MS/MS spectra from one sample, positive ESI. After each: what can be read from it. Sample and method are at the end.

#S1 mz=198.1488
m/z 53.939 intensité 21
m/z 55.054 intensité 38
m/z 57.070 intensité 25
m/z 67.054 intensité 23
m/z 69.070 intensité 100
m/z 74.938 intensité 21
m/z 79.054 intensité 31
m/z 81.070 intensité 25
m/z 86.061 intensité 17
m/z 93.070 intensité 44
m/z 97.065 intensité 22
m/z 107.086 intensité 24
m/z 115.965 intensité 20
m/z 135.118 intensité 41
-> Composition C11H20NO2+; not identified further. Retention time: 5.4 min.
Annotated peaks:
- m/z 107.086 C8H11+
- m/z 97.065 C6H9O+
- m/z 93.070 C7H9+
- m/z 86.061 C4H8NO+
- m/z 81.070 C6H9+
- m/z 79.054 C6H7+
- m/z 69.070 C5H9+
- m/z 67.054 C5H7+
- m/z 57.070 C4H9+
- m/z 55.054 C4H7+

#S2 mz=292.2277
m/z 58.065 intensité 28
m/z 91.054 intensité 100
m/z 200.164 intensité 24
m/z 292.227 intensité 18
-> Likely formula C18H30NO2 ([M]+, ion C18H30NO2+). Retention time: 5.2 min.
Annotated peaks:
- m/z 292.227 C18H30NO2+ (precursor)
- m/z 200.164 C11H22NO2+
- m/z 91.054 C7H7+
- m/z 58.065 C3H8N+
Structure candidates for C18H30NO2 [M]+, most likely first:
- C[N+](C)(CCCCCCCCC(=O)O)Cc1ccccc1 (in silico), p=13%
- other, p=87%

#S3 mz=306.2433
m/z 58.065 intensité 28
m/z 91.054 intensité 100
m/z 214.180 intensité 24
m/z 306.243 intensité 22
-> Likely formula C19H32NO2 ([M]+, ion C19H32NO2+). Retention time: 5.8 min.
Annotated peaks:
- m/z 306.243 C19H32NO2+ (precursor)
- m/z 214.180 C12H24NO2+
- m/z 91.054 C7H7+
- m/z 58.065 C3H8N+
Structure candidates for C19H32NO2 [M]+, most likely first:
- C[N+](C)(CCCCCCCCCC(=O)O)Cc1ccccc1 (in silico), p=21%
- other, p=79%

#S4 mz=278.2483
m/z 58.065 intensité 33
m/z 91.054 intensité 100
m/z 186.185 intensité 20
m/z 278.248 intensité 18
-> Likely formula C18H31NO ([M+H]+, ion C18H32NO+). Retention time: 5.2 min.
Annotated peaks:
- m/z 278.248 C18H32NO+ (precursor)
- m/z 186.185 C11H24NO+
- m/z 91.054 C7H7+
- m/z 58.065 C3H8N+
Structure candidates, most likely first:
- 10-[benzyl(methyl)amino]decan-1-ol, CN(CCCCCCCCCCO)Cc1ccccc1 as [M+H]+, p=15%
- benzyl-dimethyl-(octoxymethyl)azanium, CCCCCCCCOC[N+](C)(C)Cc1ccccc1 as [M]+, p=5%
- other, p=80%

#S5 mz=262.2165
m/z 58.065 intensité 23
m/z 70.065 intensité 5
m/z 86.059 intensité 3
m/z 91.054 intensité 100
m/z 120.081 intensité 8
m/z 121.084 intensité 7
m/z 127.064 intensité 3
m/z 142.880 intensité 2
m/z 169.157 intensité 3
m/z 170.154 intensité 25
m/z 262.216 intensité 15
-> Composition C17H28NO+; not identified further. Retention time: 4.5 min.
Annotated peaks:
- m/z 262.216 C17H28NO+ (precursor)
- m/z 170.154 C10H20NO+
- m/z 120.081 C8H10N+
- m/z 91.054 C7H7+
- m/z 70.065 C4H8N+
- m/z 58.065 C3H8N+

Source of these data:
Species named by the depositors: Amycolatopsis japonicum
Mass spectrometer: Orbitrap ID-X
Preparation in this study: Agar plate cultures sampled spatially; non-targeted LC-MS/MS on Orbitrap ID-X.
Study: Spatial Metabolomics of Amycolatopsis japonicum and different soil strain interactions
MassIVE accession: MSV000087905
